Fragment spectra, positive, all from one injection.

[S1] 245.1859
55.0547, 5.2 C4H7+
72.0811, 100.0 C4H10N+
73.0843, 4.0
86.0603, 3.7
86.0966, 40.7 C5H12N+
109.0649, 3.7
146.1176, 67.4 C7H16NO2+ (loss of C5H9NO)
147.1213, 5.0
194.1176, 9.4
245.1866, 10.7 C12H25N2O3+ precursor
Identity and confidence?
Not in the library, but it fragments like Valylproline (CC(C)C(N)C(=O)N1CCCC1C(=O)O) offset by +30.0470 = +C2H6. That gives C12H24N2O3 ([M+H]+). The link is tentative. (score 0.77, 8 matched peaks). Retention 2.3 min.

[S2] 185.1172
55.0547, 30.2 C4H7+
69.0702, 100.0 C5H9+
79.0544, 26.6 C6H7+
81.0700, 57.7 C6H9+
93.0699, 66.3 C7H9+ (loss of C3H8O3)
95.0855, 31.7 C7H11+ (loss of C3H6O3)
97.0648, 33.4 C6H9O+ (loss of C4H8O2)
97.1012, 55.9 C7H13+ (loss of C3H4O3)
121.1012, 78.2 C9H13+ (loss of CH2O2 + H2O)
139.1117, 40.0 C9H15O+ (loss of CH2O2)
Best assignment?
Ion C10H17O3+, likely [M+H]+ of C10H16O3; structure open. Retention 3.2 min.
Ranked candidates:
  Sebacic acid, O=C(O)CCCCCCCCC(=O)O as [M+H-H2O]+: 18%
  oxacycloundecane-2,11-dione, O=C1CCCCCCCCC(=O)O1 as [M+H]+: 3%
  not listed: 79%

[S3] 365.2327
81.0688, 25.6 C6H9+
95.0841, 23.4
131.0855, 24.7 C10H11+
133.1012, 25.8 C10H13+
159.1169, 23.5 C12H15+
311.1997, 100.0 C21H27O2+ (loss of 3 H2O)
312.2032, 23.5
329.2106, 64.2 C21H29O3+ (loss of 2 H2O)
347.2220, 64.2 C21H31O4+ (loss of H2O)
365.2333, 60.3 C21H33O5+ precursor
What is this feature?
Ion C21H33O5+, likely [M+H]+ of C21H32O5; structure open. Retention 2.6 min.
Ranked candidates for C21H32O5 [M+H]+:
  3a,11b,21-Trihydroxy-20-oxo-5b-pregnan-18-al, CC12CCC(O)CC1CCC1C2C(O)CC2(C=O)C(C(=O)CO)CCC12: 26%
  Tetrahydrocortisone, CC12CCC(O)CC1CCC1C2C(=O)CC2(C)C1CCC2(O)C(=O)CO: 11%
  CC12C(=O)CC(O)CC1CCC1C2CCC2(C)C1CCC2(O)C(=O)CO: 4%
  Tetrahydroaldosterone, CC12CCC(O)CC1CCC1C2C2CC3(C(O)O2)C(C(=O)CO)CCC13: 4%
  not listed: 55%

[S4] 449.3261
81.0701, 39.2
95.0855, 34.0 C7H11+
109.1012, 59.0 C8H13+
251.1796, 31.1
269.1901, 31.4
377.2844, 56.6 C27H37O+ (loss of H8O4)
395.2949, 100.0 C27H39O2+ (loss of 3 H2O)
396.2980, 30.1
413.3054, 88.2 C27H41O3+ (loss of 2 H2O)
414.3089, 32.8
Best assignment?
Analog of Latimerol (CC(CCCC(CO)CO)C1CCC2C3C(O)CC4CC(O)CCC4(C)C3CC(O)C12C); mass difference -4.0313, -H4. Likely C27H44O5, observed as [M+H]+. Treat the relationship as a lead only. Retention 2.9 min.

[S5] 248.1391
113.9637, 21.3
124.0869, 31.7 C6H10N3+
161.0961, 26.1 C11H13O+ (loss of C2H5N3O)
167.1067, 100.0 C10H15O2+ (loss of C3H3N3)
168.1100, 13.6
195.1016, 44.4
202.1339, 13.8 C12H16N3+ (loss of CH2O2)
213.1118, 44.5
243.0438, 19.7
248.1397, 37.6 C13H18N3O2+ precursor
Annotation?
Ion C13H18N3O2+, likely [M+H]+ of C13H17N3O2; structure open. Likely class: Carboxylic acids and derivatives. Retention 2.6 min.
Ranked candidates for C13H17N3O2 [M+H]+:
  2-(1H-benzimidazol-2-ylamino)-3-methylpentanoic acid, CCC(C)C(Nc1nc2ccccc2[nH]1)C(=O)O: 15%
  2-(1H-benzimidazol-2-ylamino)-4-methylpentanoic acid, CC(C)CC(Nc1nc2ccccc2[nH]1)C(=O)O: 9%
  not listed: 76%

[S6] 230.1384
83.0857, 17.7 C6H11+
93.0699, 14.7 C7H9+
126.0913, 41.2 C7H12NO+
131.0855, 14.7 C10H11+ (loss of CH9NO4)
149.0962, 27.4 C10H13O+ (loss of CH7NO3)
166.1223, 19.4 C10H16NO+ (loss of CH2O2 + H2O)
194.1175, 100.0 C11H16NO2+ (loss of 2 H2O)
195.1208, 14.3
212.1282, 40.3 C11H18NO3+ (loss of H2O)
213.1638, 20.9
Which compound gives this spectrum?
Ion C11H20NO4+, likely [M+H]+ of C11H19NO4; structure open. Retention 2.4 min.

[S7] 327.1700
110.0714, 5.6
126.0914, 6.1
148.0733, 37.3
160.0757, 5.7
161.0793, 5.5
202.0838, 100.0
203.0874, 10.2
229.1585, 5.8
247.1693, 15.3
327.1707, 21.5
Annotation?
Unassigned. Retention 2.7 min.

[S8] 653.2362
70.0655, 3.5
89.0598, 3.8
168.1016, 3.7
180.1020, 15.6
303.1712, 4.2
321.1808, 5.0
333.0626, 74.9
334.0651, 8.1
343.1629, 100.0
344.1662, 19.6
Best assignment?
No annotation. Retention 3.1 min.

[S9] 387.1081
131.0491, 30.3 C9H7O+
137.0597, 13.1 C8H9O2+
150.0676, 19.9
162.0676, 17.1
207.0288, 46.9 C10H7O5+
209.0444, 19.0 C10H9O5+
233.0443, 10.7 C12H9O5+
263.0547, 27.9 C13H11O6+
369.2430, 10.5
387.1075, 100.0 C20H19O8+ precursor
What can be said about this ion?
Cleomiscosin A, COc1cc(C2Oc3c(OC)cc4ccc(=O)oc4c3OC2CO)ccc1O or a close isomer (C20H18O8, [M+H]+). Retention 3.3 min.
Ranked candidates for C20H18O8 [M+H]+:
  Cleomiscosin B, COc1cc(C2Oc3c(c(OC)cc4ccc(=O)oc34)OC2CO)ccc1O: 13%
  Cleomiscosin A, COc1cc(C2Oc3c(OC)cc4ccc(=O)oc4c3OC2CO)ccc1O: 12%
  not listed: 75%

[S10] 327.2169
81.0701, 65.5 C6H9+
93.0700, 49.5 C7H9+
95.0855, 49.8 C7H11+
107.0856, 51.7 C8H11+
202.0837, 40.3
211.1483, 89.8 C16H19+
229.1588, 100.0 C16H21O+ (loss of C2H10O4)
273.1848, 53.9 C18H25O2+ (loss of 3 H2O)
275.1642, 50.7 C17H23O3+ (loss of CH8O2)
291.1942, 89.1 C18H27O3+ (loss of 2 H2O)
Which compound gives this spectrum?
Ion C18H31O5+, likely [M+H]+ of C18H30O5; structure open. Retention 3.1 min.

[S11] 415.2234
72.0811, 95.1 C4H10N+
86.0966, 50.2 C5H12N+
89.0598, 25.8
107.0492, 29.1 C7H7O+
137.0597, 39.2 C8H9O2+
220.1333, 100.0 C13H18NO2+
237.1599, 75.9 C13H21N2O2+
250.1436, 82.1 C14H20NO3+
267.1703, 65.8 C14H23N2O3+
415.2223, 51.6 C23H31N2O5+ precursor
Annotation?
Ion C23H31N2O5+, likely [M+H]+ of C23H30N2O5; structure open. Retention 2.8 min.
Ranked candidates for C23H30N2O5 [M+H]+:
  COc1cc(CCC(=O)NCCCCNC(=O)CCc2ccc(O)cc2)ccc1O (in silico): 21%
  not listed: 79%

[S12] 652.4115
87.0442, 12.8 C4H7O2+
89.0598, 100.0 C4H9O2+
90.0633, 3.2
131.0703, 4.1 C6H11O3+
133.0860, 58.0 C6H13O3+
134.0894, 3.3
177.1123, 15.3 C8H17O4+
221.1380, 3.3
329.1471, 21.3
347.1592, 3.9
Annotation?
Composition C28H62NO15+; not identified further. Retention 2.6 min.

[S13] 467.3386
101.0598, 30.9 C5H9O2+
109.1014, 43.3 C8H13+
141.0910, 53.1 C8H13O2+
281.2256, 42.1
299.2362, 36.9
377.2844, 51.1 C27H37O+ (loss of H10O5)
395.2947, 94.6 C27H39O2+ (loss of H8O4)
396.2991, 31.7
413.3051, 100.0 C27H41O3+ (loss of 3 H2O)
414.3091, 35.3
Identity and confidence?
Ion C27H47O6+, likely [M+H]+ of C27H46O6; structure open. Likely class: Steroids and steroid derivatives. Retention 2.9 min.

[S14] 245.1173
121.1012, 12.0 C9H13+
141.0545, 11.0 C7H9O3+
172.0883, 100.0
173.0918, 14.3
182.1540, 12.4
185.0960, 23.7 C13H13O+ (loss of C2H4O2)
200.1647, 12.6
213.0759, 8.6
230.0940, 9.6
245.1169, 47.1 C15H17O3+ precursor
What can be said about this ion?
Ion C15H17O3+, likely [M+H]+ of C15H16O3; structure open. Retention 2.4 min.

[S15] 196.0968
108.0808, 61.6 C7H10N+ (loss of C3H4O3)
109.0842, 4.9
109.9587, 6.0
113.9637, 11.3
131.9740, 4.5
136.0757, 8.0 C8H10NO+ (loss of C2H4O2)
150.0912, 3.5 C9H12NO+ (loss of CH2O2)
154.0864, 4.9 C8H12NO2+ (loss of C2H2O)
168.1020, 4.4 C9H14NO2+ (loss of CO)
196.0968, 100.0 C10H14NO3+ precursor
Best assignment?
Ion C10H14NO3+, likely [M+H]+ of C10H13NO3; structure open. Retention 2.7 min.

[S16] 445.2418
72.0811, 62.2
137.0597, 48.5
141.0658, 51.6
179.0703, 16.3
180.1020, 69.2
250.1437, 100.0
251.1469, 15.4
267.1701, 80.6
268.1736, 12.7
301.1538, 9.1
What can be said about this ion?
No annotation. Retention 2.8 min.

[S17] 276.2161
81.0701, 16.0 C6H9+
100.0757, 7.4 C5H10NO+
101.0598, 12.0 C5H9O2+
118.0863, 7.4 C5H12NO2+
141.1274, 9.2 C9H17O+
174.1128, 14.7 C8H16NO3+
257.1166, 7.7
258.2062, 45.9 C14H28NO3+ (loss of H2O)
259.2085, 8.0
276.2167, 100.0 C14H30NO4+ precursor
What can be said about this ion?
Ion C14H30NO4+, likely [M+H]+ of C14H29NO4; structure open. Retention 2.3 min.

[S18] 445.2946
81.0700, 28.4 C6H9+
95.0856, 35.8 C7H11+
107.0856, 27.3 C8H11+
109.1012, 25.7 C8H13+
113.0960, 23.0
157.1014, 25.2 C12H13+
159.1168, 23.6 C12H15+
409.2741, 45.4 C27H37O3+ (loss of 2 H2O)
427.2840, 64.9 C27H39O4+ (loss of H2O)
445.3008, 100.0
Best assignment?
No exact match. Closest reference: Digitoxigenin, CC12CCC(O)CC1CCC1C2CCC2(C)C(C3=CC(=O)OC3)CCC12O ([M+H]+ 375.2530), shifted by +70.0419 (+C4H6O). Ion C27H41O5+, neutral C27H40O5. The formula is firmer than the structure. Retention 3.2 min.

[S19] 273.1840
81.0700, 43.2 C6H9+
95.0855, 58.7 C7H11+
105.0699, 46.2 C8H9+
119.0855, 40.6 C9H11+
131.0854, 32.8 C10H11+
145.1012, 54.4 C11H13+
147.1168, 37.4 C11H15+
227.1438, 54.9 C16H19O+ (loss of C2H6O)
227.1793, 71.9 C17H23+ (loss of CH2O2)
273.1844, 100.0 C18H25O2+ precursor
Which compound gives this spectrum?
Composition C18H25O2+; not identified further. Retention 3.1 min.

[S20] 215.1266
86.0602, 34.7
91.0543, 15.5 C7H7+
105.0699, 12.3 C8H9+
107.0854, 14.3 C8H11+
109.1012, 29.1 C8H13+
133.1011, 89.8 C10H13+ (loss of CH6O4)
134.1046, 12.5
151.1117, 53.3 C10H15O+ (loss of CH2O2 + H2O)
161.0962, 17.2 C11H13O+ (loss of 3 H2O)
215.1276, 100.0 C11H19O4+ precursor
What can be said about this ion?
Ion C11H19O4+, likely [M+H]+ of C11H18O4; structure open. Retention 2.5 min.

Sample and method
Organism or sample type: Rattus norvegicus
Instrument: Q Exactive
Preparation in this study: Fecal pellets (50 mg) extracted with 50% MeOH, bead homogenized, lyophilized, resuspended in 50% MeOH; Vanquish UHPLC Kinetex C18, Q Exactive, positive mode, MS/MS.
Run details: material: feces
Dataset: ONR RatStudy
Keywords: Sleep Deprivation
